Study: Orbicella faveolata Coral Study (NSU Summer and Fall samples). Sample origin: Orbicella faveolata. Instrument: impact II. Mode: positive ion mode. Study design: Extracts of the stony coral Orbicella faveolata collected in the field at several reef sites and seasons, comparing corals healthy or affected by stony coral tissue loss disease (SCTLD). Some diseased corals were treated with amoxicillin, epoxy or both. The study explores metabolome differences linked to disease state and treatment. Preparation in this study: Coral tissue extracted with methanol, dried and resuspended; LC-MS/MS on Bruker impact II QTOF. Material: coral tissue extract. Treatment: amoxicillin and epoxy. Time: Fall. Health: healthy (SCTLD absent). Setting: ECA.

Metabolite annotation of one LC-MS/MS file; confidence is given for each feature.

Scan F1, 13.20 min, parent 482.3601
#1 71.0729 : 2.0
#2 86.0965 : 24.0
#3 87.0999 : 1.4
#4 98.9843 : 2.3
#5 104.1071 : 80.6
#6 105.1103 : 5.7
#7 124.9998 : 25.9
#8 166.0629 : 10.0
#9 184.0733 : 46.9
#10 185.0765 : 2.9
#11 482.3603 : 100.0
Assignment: Lipid LPC O-16:0 (C24H52NO6P, [M+H]+), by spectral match.
Assigned peaks: 86.0965 C5H12N+; 98.9843 H4O4P+; 104.1071 C5H14NO+; 124.9998 C2H6O4P+; 166.0629 C5H13NO3P+; 482.3603 C24H53NO6P+ precursor

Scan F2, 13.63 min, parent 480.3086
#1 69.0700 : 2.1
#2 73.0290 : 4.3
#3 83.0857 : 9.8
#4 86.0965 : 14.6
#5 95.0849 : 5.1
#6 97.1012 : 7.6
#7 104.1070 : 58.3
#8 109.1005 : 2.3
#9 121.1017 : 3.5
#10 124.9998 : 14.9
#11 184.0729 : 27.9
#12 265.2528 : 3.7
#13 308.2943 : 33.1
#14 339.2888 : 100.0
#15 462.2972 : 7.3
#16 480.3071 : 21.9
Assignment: Composition C23H47NO7P+; not identified further. Likely class: Glycerophospholipids.
Assigned peaks: 73.0290 C3H5O2+; 83.0857 C6H11+; 86.0965 C5H12N+; 95.0849 C7H11+; 97.1012 C7H13+; 104.1070 C5H14NO+; 124.9998 C2H6O4P+; 308.2943 C20H38NO+; 339.2888 C21H39O3+; 462.2972 C23H45NO6P+ (loss of H2O); 480.3071 C23H47NO7P+ precursor

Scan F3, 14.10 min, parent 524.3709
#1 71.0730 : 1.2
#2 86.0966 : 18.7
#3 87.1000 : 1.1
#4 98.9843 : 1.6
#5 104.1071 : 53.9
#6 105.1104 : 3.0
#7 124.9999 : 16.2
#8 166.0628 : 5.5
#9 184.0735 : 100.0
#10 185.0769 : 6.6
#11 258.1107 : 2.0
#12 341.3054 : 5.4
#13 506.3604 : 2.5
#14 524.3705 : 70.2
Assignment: LPC 18:0, C26H54NO7P, [M+H]+; lysophosphatidylcholine by its class-specific fragments. Branching and the place of the chain on the backbone are not determined.
Assigned peaks: 86.0966 C5H12N+; 104.1071 C5H14NO+; 124.9999 C2H6O4P+; 166.0628 C5H13NO3P+; 341.3054 C21H41O3+; 524.3705 C26H55NO7P+ precursor

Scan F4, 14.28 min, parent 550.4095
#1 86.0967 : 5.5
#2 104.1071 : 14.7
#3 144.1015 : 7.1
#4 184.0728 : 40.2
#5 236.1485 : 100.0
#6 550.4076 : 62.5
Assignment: [M+H]+ of LDGTS 22:4, C32H55NO6 (rule-based lipid annotation). The chain is known only by its carbons and double bonds.
Assigned peaks: 144.1015 C7H14NO2+; 236.1485 C10H22NO5+; 550.4076 C32H56NO6+ precursor

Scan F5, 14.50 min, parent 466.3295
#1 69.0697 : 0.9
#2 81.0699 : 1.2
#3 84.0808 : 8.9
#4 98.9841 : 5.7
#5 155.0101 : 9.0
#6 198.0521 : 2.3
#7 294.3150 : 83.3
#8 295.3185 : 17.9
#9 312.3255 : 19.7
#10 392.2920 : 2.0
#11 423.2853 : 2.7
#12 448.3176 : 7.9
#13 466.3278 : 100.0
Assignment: Likely formula C23H48NO6P ([M+H]+, ion C23H49NO6P+). Likely class: Glycerophospholipids.
Assigned peaks: 84.0808 C5H10N+; 98.9841 H4O4P+; 155.0101 C3H8O5P+; 294.3150 C20H40N+; 312.3255 C20H42NO+; 448.3176 C23H47NO5P+ (loss of H2O); 466.3278 C23H49NO6P+ precursor
Chance of each structure for C23H48NO6P [M+H]+: CCCCCCCCC=CCCCCCCCCNCCOP(=O)(O)OCC(O)CO (in silico) 9%; something else 91%
